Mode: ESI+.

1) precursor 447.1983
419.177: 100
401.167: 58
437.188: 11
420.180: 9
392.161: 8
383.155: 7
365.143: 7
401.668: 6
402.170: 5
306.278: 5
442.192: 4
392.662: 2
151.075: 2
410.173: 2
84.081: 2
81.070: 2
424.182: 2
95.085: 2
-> Unassigned. Retention time: 340 s.

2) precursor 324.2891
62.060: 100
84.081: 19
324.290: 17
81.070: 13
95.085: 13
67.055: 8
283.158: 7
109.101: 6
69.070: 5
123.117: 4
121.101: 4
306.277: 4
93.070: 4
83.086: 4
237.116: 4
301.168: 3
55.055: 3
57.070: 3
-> [M+H]+ of NAE 18:2, C20H37NO2. (p = 0.96). Retention time: 340 s.
Fragment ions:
- 62.060 C2H8NO+
- 67.055 C5H7+
- 69.070 C5H9+
- 81.070 C6H9+
- 84.081 C5H10N+
- 95.085 C7H11+
- 109.101 C8H13+
- 121.101 C9H13+
- 123.117 C9H15+
- 324.290 C20H38NO2+ (precursor)

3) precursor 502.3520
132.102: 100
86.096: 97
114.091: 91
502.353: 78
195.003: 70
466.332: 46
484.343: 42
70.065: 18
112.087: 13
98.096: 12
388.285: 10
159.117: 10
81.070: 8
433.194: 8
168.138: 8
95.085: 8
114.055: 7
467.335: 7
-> Ion formula C30H48NO5+; adduct and structure open. (p = 0.95). Retention time: 340 s.
Fragment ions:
- 70.065 C4H8N+
- 81.070 C6H9+
- 86.096 C5H12N+
- 95.085 C7H11+
- 98.096 C6H12N+
- 114.055 C5H8NO2+
- 114.091 C6H12NO+
- 132.102 C6H14NO2+
- 159.117 C12H15+
- 168.138 C10H18NO+
- 388.285 C24H38NO3+
- 466.332 C30H44NO3+ (loss of 2 H2O)
- 484.343 C30H46NO4+ (loss of H2O)
- 502.353 C30H48NO5+ (precursor)

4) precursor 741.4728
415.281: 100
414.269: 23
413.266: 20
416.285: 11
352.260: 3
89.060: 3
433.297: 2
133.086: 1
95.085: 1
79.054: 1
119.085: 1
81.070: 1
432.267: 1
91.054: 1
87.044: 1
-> Unassigned. Retention time: 341 s.

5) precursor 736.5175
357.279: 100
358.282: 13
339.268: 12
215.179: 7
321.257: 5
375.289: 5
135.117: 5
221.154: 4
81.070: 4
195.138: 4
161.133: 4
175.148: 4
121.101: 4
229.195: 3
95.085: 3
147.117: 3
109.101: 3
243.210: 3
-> No confident match or formula. Retention time: 341 s.

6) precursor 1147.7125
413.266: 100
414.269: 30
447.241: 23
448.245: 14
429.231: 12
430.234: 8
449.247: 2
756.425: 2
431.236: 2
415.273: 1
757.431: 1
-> No confident match or formula. Retention time: 343 s.

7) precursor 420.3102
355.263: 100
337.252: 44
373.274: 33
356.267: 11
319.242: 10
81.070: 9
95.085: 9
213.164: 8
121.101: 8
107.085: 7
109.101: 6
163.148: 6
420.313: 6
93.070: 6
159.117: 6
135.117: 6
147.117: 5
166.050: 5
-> Ion formula C25H42NO4+; adduct and structure open. Class: Steroids and steroid derivatives. (p = 1.00). Retention time: 343 s.
Fragment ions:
- 81.070 C6H9+
- 93.070 C7H9+
- 95.085 C7H11+
- 107.085 C8H11+
- 109.101 C8H13+
- 121.101 C9H13+
- 135.117 C10H15+
- 147.117 C11H15+
- 159.117 C12H15+
- 163.148 C12H19+
- 166.050 C8H8NO3+
- 213.164 C16H21+
- 319.242 C24H31+
- 337.252 C24H33O+ (loss of CH9NO3)
- 355.263 C24H35O2+ (loss of CH7NO2)
- 373.274 C24H37O3+ (loss of CH5NO)
- 420.313 C25H42NO4+ (precursor)

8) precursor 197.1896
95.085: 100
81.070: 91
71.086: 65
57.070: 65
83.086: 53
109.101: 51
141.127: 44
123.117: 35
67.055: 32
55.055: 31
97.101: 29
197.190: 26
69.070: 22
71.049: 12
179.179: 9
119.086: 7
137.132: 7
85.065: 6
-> Ion C13H25O+, likely [M+H]+ of C13H24O; structure open. (p = 0.71). Retention time: 343 s.
Fragment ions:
- 55.055 C4H7+
- 57.070 C4H9+
- 67.055 C5H7+
- 69.070 C5H9+
- 71.049 C4H7O+
- 71.086 C5H11+
- 81.070 C6H9+
- 83.086 C6H11+
- 85.065 C5H9O+
- 95.085 C7H11+
- 97.101 C7H13+
- 109.101 C8H13+ (loss of C5H12O)
- 123.117 C9H15+ (loss of C4H10O)
- 137.132 C10H17+ (loss of C3H8O)
- 141.127 C9H17O+ (loss of C4H8)
- 179.179 C13H23+ (loss of H2O)
- 197.190 C13H25O+ (precursor)

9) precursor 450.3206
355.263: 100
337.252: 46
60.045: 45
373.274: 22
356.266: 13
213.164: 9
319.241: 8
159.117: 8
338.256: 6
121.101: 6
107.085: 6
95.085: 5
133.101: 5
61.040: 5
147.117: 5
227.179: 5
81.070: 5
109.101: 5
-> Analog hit: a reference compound | CC(CCC(=O)O)C1CCC2C3C(O)CC4CC(NCC(=O)O)CCC4(C)C3CC(O)C12C | [M+H]+ | delta -15.9949 | -O. Formula C26H43NO5, [M+H]+. Likely change: one oxygen fewer (a deoxy form). The link is tentative. Retention time: 343 s.
Fragment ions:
- 60.045 C2H6NO+
- 81.070 C6H9+
- 95.085 C7H11+
- 107.085 C8H11+
- 109.101 C8H13+
- 121.101 C9H13+
- 147.117 C11H15+
- 159.117 C12H15+
- 213.164 C16H21+
- 227.179 C17H23+
- 319.241 C24H31+
- 337.252 C24H33O+
- 355.263 C24H35O2+ (loss of C2H9NO3)
- 373.274 C24H37O3+ (loss of C2H7NO2)

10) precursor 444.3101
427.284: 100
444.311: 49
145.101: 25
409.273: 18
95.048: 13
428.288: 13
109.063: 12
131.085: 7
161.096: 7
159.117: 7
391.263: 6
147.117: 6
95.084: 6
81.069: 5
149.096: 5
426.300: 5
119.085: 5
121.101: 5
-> Ion formula C27H42NO4+; adduct and structure open. (p = 0.99). Retention time: 343 s.
Fragment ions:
- 81.069 C6H9+
- 119.085 C9H11+
- 121.101 C9H13+
- 131.085 C10H11+
- 145.101 C11H13+
- 147.117 C11H15+
- 149.096 C10H13O+
- 159.117 C12H15+
- 161.096 C11H13O+
- 391.263 C27H35O2+ (loss of 2 H2O + NH3)
- 409.273 C27H37O3+ (loss of H2O + NH3)
- 426.300 C27H40NO3+ (loss of H2O)
- 427.284 C27H39O4+ (loss of NH3)
- 444.311 C27H42NO4+ (precursor)

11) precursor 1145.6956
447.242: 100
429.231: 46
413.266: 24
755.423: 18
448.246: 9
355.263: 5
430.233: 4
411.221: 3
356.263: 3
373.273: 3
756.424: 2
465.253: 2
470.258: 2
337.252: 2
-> No annotation. Retention time: 344 s.

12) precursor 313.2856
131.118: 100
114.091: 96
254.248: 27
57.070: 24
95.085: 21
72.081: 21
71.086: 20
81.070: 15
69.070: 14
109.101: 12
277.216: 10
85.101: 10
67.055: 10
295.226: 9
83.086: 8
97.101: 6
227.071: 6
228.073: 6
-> Ion C18H37N2O2+, likely [M+H]+ of C18H36N2O2; structure open. Class: Carboximidic acids and derivatives. (p = 0.92). Retention time: 345 s.
Fragment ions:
- 57.070 C4H9+
- 67.055 C5H7+
- 69.070 C5H9+
- 71.086 C5H11+
- 72.081 C4H10N+
- 81.070 C6H9+
- 83.086 C6H11+
- 85.101 C6H13+
- 95.085 C7H11+
- 97.101 C7H13+
- 109.101 C8H13+
- 114.091 C6H12NO+
- 131.118 C6H15N2O+
- 254.248 C16H32NO+ (loss of C2H5NO)
Ranked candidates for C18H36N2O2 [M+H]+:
- CCCCCCCCCCCC(=O)NCCCCNC(C)=O (in silico): 22%
- none of these: 78%

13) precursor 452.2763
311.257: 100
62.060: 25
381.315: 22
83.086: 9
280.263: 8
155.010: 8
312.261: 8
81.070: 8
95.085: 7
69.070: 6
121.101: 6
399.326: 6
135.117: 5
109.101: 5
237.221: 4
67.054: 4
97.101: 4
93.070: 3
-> Lipid: LPE 16:1 (C21H42NO7P, [M+H]+). Retention time: 346 s.
Fragment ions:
- 62.060 C2H8NO+
- 69.070 C5H9+
- 81.070 C6H9+
- 83.086 C6H11+
- 95.085 C7H11+
- 109.101 C8H13+
- 121.101 C9H13+
- 135.117 C10H15+
- 155.010 C3H8O5P+
- 237.221 C16H29O+
- 280.263 C18H34NO+
- 311.257 C19H35O3+

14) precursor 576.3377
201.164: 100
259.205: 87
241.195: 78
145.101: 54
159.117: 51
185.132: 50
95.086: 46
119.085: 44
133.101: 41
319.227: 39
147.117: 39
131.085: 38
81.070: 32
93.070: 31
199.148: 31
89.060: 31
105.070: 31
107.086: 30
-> Ion C28H50NO11+, likely [M+NH4]+ of C28H46O11; structure open. (p = 0.81). Retention time: 348 s.
Fragment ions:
- 81.070 C6H9+
- 89.060 C4H9O2+
- 93.070 C7H9+
- 95.086 C7H11+
- 105.070 C8H9+
- 107.086 C8H11+
- 119.085 C9H11+
- 131.085 C10H11+
- 145.101 C11H13+
- 147.117 C11H15+
- 159.117 C12H15+
- 185.132 C14H17+
- 199.148 C15H19+
- 201.164 C15H21+
- 241.195 C18H25+
- 259.205 C18H27O+
- 319.227 C20H31O3+

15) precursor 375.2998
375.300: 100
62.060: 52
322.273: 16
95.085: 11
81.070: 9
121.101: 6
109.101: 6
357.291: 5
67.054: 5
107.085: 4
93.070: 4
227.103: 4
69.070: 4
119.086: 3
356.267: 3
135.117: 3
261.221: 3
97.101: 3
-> Tentative composition C23H39N2O2+. (p = 0.83). Retention time: 350 s.
Fragment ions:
- 62.060 C2H8NO+
- 67.054 C5H7+
- 69.070 C5H9+
- 81.070 C6H9+
- 93.070 C7H9+
- 95.085 C7H11+
- 97.101 C7H13+
- 107.085 C8H11+
- 109.101 C8H13+
- 119.086 C9H11+
- 121.101 C9H13+
- 135.117 C10H15+
- 261.221 C18H29O+
- 322.273 C20H36NO2+ (loss of C3H3N)
- 357.291 C23H37N2O+ (loss of H2O)
- 375.300 C23H39N2O2+ (precursor)

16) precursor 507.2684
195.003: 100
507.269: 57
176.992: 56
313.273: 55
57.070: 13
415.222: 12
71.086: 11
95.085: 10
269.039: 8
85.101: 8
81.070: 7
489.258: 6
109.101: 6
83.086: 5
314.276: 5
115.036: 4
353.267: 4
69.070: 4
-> [M+Na]+ of LPG 16:0, C22H45O9P. (p = 0.91). Retention time: 350 s.
Fragment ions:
- 57.070 C4H9+
- 71.086 C5H11+
- 81.070 C6H9+
- 83.086 C6H11+
- 85.101 C6H13+
- 95.085 C7H11+
- 109.101 C8H13+
- 176.992 C3H7NaO5P+
- 195.003 C3H9NaO6P+
- 313.273 C19H37O3+
- 415.222 C19H37NaO6P+ (loss of C3H8O3)
- 489.258 C22H43NaO8P+ (loss of H2O)
- 507.269 C22H45NaO9P+ (precursor)

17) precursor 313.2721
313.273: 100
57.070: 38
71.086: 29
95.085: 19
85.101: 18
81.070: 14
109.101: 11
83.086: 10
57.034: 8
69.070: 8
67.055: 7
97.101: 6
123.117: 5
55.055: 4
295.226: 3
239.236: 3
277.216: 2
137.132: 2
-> Ion formula C19H37O3+; adduct and structure open. (p = 1.00). Retention time: 350 s.
Fragment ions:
- 55.055 C4H7+
- 57.034 C3H5O+
- 57.070 C4H9+
- 67.055 C5H7+
- 69.070 C5H9+
- 71.086 C5H11+
- 81.070 C6H9+
- 83.086 C6H11+
- 85.101 C6H13+
- 95.085 C7H11+
- 97.101 C7H13+
- 109.101 C8H13+
- 123.117 C9H15+
- 137.132 C10H17+
- 239.236 C16H31O+ (loss of C3H6O2)
- 313.273 C19H37O3+ (precursor)

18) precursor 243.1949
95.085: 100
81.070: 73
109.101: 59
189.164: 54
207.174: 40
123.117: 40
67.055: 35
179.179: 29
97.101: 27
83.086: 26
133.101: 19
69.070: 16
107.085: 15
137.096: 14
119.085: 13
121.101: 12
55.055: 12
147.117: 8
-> Ion C14H27O3+, likely [M+H]+ of C14H26O3; structure open. (p = 0.91). Retention time: 352 s.
Fragment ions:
- 55.055 C4H7+
- 67.055 C5H7+
- 69.070 C5H9+
- 81.070 C6H9+
- 83.086 C6H11+
- 95.085 C7H11+
- 97.101 C7H13+
- 107.085 C8H11+
- 109.101 C8H13+
- 119.085 C9H11+
- 121.101 C9H13+
- 123.117 C9H15+
- 147.117 C11H15+ (loss of C3H12O3)
- 179.179 C13H23+ (loss of CH2O2 + H2O)
- 189.164 C14H21+ (loss of 3 H2O)
- 207.174 C14H23O+ (loss of 2 H2O)
Ranked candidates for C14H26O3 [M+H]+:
- 13-keto myristic acid, CC(=O)CCCCCCCCCCCC(=O)O: 12%
- none of these: 88%

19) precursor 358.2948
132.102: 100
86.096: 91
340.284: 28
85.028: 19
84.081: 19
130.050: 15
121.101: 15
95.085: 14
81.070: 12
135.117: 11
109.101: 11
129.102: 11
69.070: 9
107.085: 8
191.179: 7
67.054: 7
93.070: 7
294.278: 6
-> Ion formula C20H40NO4+; adduct and structure open. Class: Carboxylic acids and derivatives. (p = 1.00). Retention time: 354 s.
Fragment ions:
- 67.054 C5H7+
- 69.070 C5H9+
- 81.070 C6H9+
- 84.081 C5H10N+
- 85.028 C4H5O2+
- 86.096 C5H12N+
- 93.070 C7H9+
- 95.085 C7H11+
- 107.085 C8H11+
- 109.101 C8H13+
- 121.101 C9H13+
- 130.050 C5H8NO3+
- 132.102 C6H14NO2+
- 135.117 C10H15+
- 191.179 C14H23+
- 294.278 C19H36NO+ (loss of CH2O2 + H2O)
- 340.284 C20H38NO3+ (loss of H2O)

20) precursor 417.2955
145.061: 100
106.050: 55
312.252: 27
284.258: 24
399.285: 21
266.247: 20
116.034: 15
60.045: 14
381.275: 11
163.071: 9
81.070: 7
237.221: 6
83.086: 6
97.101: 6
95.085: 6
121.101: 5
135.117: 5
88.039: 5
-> Ion C21H41N2O6+, likely [M+H]+ of C21H40N2O6; structure open. (p = 1.00). Retention time: 354 s.
Fragment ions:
- 60.045 C2H6NO+
- 81.070 C6H9+
- 83.086 C6H11+
- 88.039 C3H6NO2+
- 95.085 C7H11+
- 97.101 C7H13+
- 106.050 C3H8NO3+
- 116.034 C4H6NO3+
- 121.101 C9H13+
- 135.117 C10H15+
- 145.061 C5H9N2O3+
- 163.071 C5H11N2O4+
- 237.221 C16H29O+
- 266.247 C17H32NO+
- 284.258 C17H34NO2+
- 312.252 C18H34NO3+
- 381.275 C21H37N2O4+ (loss of 2 H2O)
- 399.285 C21H39N2O5+ (loss of H2O)
Ranked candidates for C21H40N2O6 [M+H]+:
- CCCCCCCCCCCCCC(O)CC(=O)NCC(=O)NC(CO)C(=O)O (in silico): 15%
- CC(C)CCCCCCCCCCC(O)CC(=O)NCC(=O)NC(CO)C(=O)O (in silico): 6%
- none of these: 79%

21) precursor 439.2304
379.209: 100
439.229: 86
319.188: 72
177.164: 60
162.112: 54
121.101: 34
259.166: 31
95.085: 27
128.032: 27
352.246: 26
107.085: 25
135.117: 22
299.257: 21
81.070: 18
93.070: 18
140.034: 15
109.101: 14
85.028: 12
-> Ion C21H36NaO8+, likely [M+Na]+ of C21H36O8; structure open. (p = 0.94). Retention time: 355 s.
Fragment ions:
- 81.070 C6H9+
- 85.028 C4H5O2+
- 93.070 C7H9+
- 95.085 C7H11+
- 107.085 C8H11+
- 109.101 C8H13+
- 121.101 C9H13+
- 135.117 C10H15+
- 177.164 C13H21+
- 259.166 C15H24NaO2+
- 299.257 C18H35O3+
- 319.188 C17H28NaO4+
- 379.209 C19H32NaO6+ (loss of C2H4O2)
- 439.229 C21H36NaO8+ (precursor)

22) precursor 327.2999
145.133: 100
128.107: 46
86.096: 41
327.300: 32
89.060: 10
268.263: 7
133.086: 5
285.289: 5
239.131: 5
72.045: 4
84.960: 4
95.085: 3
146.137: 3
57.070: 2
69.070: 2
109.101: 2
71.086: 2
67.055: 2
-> Ion C19H39N2O2+, likely [M+H]+ of C19H38N2O2; structure open. (p = 0.98). Retention time: 356 s.
Fragment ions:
- 72.045 C3H6NO+
- 86.096 C5H12N+
- 128.107 C7H14NO+
- 145.133 C7H17N2O+
- 268.263 C17H34NO+ (loss of C2H5NO)
- 285.289 C17H37N2O+ (loss of C2H2O)
- 327.300 C19H39N2O2+ (precursor)
Ranked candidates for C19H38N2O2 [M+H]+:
- CCCCCCCCCCCC(=O)NCCCCCNC(C)=O (in silico): 20%
- none of these: 80%

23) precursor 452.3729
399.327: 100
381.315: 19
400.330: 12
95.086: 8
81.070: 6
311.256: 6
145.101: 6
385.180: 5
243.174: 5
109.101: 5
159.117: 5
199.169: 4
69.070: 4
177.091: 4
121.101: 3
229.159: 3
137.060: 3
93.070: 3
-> Ion C27H50NO4+, likely [M+NH4]+ of C27H46O4; structure open. Class: Steroids and steroid derivatives. (p = 0.95). Retention time: 356 s.
Fragment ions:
- 69.070 C5H9+
- 81.070 C6H9+
- 95.086 C7H11+
- 109.101 C8H13+
- 145.101 C11H13+
- 159.117 C12H15+
- 199.169 C12H23O2+
- 243.174 C17H23O+
- 381.315 C27H41O+ (loss of H9NO3)
- 399.327 C27H43O2+ (loss of 2 H2O + NH3)

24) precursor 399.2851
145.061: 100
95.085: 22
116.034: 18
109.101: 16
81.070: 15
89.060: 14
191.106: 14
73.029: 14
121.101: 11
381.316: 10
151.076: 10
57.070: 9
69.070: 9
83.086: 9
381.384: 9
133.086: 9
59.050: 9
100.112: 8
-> Tentative composition C21H39N2O5+. This ion alone may not settle the call. (p = 0.88). Retention time: 359 s.
Fragment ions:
- 57.070 C4H9+
- 59.050 C3H7O+
- 69.070 C5H9+
- 73.029 C3H5O2+
- 81.070 C6H9+
- 83.086 C6H11+
- 95.085 C7H11+
- 100.112 C6H14N+
- 109.101 C8H13+
- 116.034 C4H6NO3+
- 121.101 C9H13+
- 145.061 C5H9N2O3+
- 151.076 C9H11O2+
- 191.106 C12H15O2+

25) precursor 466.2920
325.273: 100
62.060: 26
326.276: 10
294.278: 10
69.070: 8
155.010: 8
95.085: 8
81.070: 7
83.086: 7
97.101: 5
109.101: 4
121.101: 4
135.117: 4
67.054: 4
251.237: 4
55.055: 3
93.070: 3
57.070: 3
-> Level 3: LPE 17:1 | C22H44NO7P | [M+H]+. Retention time: 362 s.
Fragment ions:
- 62.060 C2H8NO+
- 67.054 C5H7+
- 69.070 C5H9+
- 81.070 C6H9+
- 83.086 C6H11+
- 95.085 C7H11+
- 97.101 C7H13+
- 109.101 C8H13+
- 121.101 C9H13+
- 135.117 C10H15+
- 155.010 C3H8O5P+
- 294.278 C19H36NO+
- 325.273 C20H37O3+

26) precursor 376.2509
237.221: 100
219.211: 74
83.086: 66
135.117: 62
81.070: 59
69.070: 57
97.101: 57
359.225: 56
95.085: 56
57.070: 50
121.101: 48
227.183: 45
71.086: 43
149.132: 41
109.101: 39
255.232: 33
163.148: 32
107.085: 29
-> Ion C19H38NO4S+, likely [M+H]+ of C19H37NO4S; structure open. (p = 0.93). Retention time: 364 s.
Fragment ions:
- 57.070 C4H9+
- 69.070 C5H9+
- 71.086 C5H11+
- 81.070 C6H9+
- 83.086 C6H11+
- 95.085 C7H11+
- 97.101 C7H13+
- 107.085 C8H11+
- 109.101 C8H13+
- 121.101 C9H13+
- 135.117 C10H15+
- 149.132 C11H17+
- 163.148 C12H19+
- 219.211 C16H27+
- 227.183 C14H27S+
- 237.221 C16H29O+
- 255.232 C16H31O2+
- 359.225 C19H35O4S+ (loss of NH3)

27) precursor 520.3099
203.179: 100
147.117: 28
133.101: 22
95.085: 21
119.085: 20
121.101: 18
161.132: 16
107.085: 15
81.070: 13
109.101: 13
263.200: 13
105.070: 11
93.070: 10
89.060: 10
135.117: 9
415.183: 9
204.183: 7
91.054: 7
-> C25H46NO10+ fits the precursor and fragments; [M+NH4]+ of C25H42O10. Structure not assigned. Retention time: 364 s.
Fragment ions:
- 81.070 C6H9+
- 89.060 C4H9O2+
- 91.054 C7H7+
- 93.070 C7H9+
- 95.085 C7H11+
- 105.070 C8H9+
- 107.085 C8H11+
- 109.101 C8H13+
- 119.085 C9H11+
- 121.101 C9H13+
- 135.117 C10H15+
- 147.117 C11H15+
- 161.132 C12H17+
- 203.179 C15H23+
- 263.200 C17H27O2+

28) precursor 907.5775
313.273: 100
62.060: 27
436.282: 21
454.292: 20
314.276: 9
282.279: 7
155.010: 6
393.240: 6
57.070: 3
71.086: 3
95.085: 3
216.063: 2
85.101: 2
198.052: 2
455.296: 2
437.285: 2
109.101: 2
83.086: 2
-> Ion formula C42H89N2O14P2+; adduct and structure open. (p = 0.99). Retention time: 369 s.
Fragment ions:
- 62.060 C2H8NO+
- 155.010 C3H8O5P+
- 282.279 C18H36NO+
- 313.273 C19H37O3+
- 436.282 C21H43NO6P+
- 454.292 C21H45NO7P+

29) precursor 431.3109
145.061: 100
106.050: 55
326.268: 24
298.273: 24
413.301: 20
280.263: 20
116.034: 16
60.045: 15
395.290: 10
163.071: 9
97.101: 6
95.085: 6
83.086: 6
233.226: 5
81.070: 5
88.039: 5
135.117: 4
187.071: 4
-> Ion C22H43N2O6+, likely [M+H]+ of C22H42N2O6; structure open. (p = 0.99). Retention time: 370 s.
Fragment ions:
- 60.045 C2H6NO+
- 81.070 C6H9+
- 83.086 C6H11+
- 88.039 C3H6NO2+
- 95.085 C7H11+
- 97.101 C7H13+
- 106.050 C3H8NO3+
- 116.034 C4H6NO3+
- 135.117 C10H15+
- 145.061 C5H9N2O3+
- 163.071 C5H11N2O4+
- 187.071 C7H11N2O4+
- 233.226 C17H29+
- 280.263 C18H34NO+
- 298.273 C18H36NO2+
- 326.268 C19H36NO3+
- 395.290 C22H39N2O4+ (loss of 2 H2O)
- 413.301 C22H41N2O5+ (loss of H2O)
Ranked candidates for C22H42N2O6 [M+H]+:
- N-3-hydroxy-13-methyl-hexadecanoyl glycyl-serine, CC(C)CCCCCCCCCCCC(O)CC(=O)NCC(=O)NC(CO)C(=O)O: 30%
- CCCCCCCCCCCCCCC(O)CC(=O)NCC(=O)NC(CO)C(=O)O (in silico): 3%
- CCCC(C)CCCCCCCCCC(O)CC(=O)NCC(=O)NC(CO)C(=O)O: 3%
- none of these: 64%

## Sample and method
Organism: Homo sapiens
Instrument: Q Exactive
Study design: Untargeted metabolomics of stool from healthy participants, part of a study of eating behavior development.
Clinical group: healthy
Material: stool
Method: C18 RP-UHPLC, Q Exactive, positive mode
Extract: ethanol-water (9:1)
Project: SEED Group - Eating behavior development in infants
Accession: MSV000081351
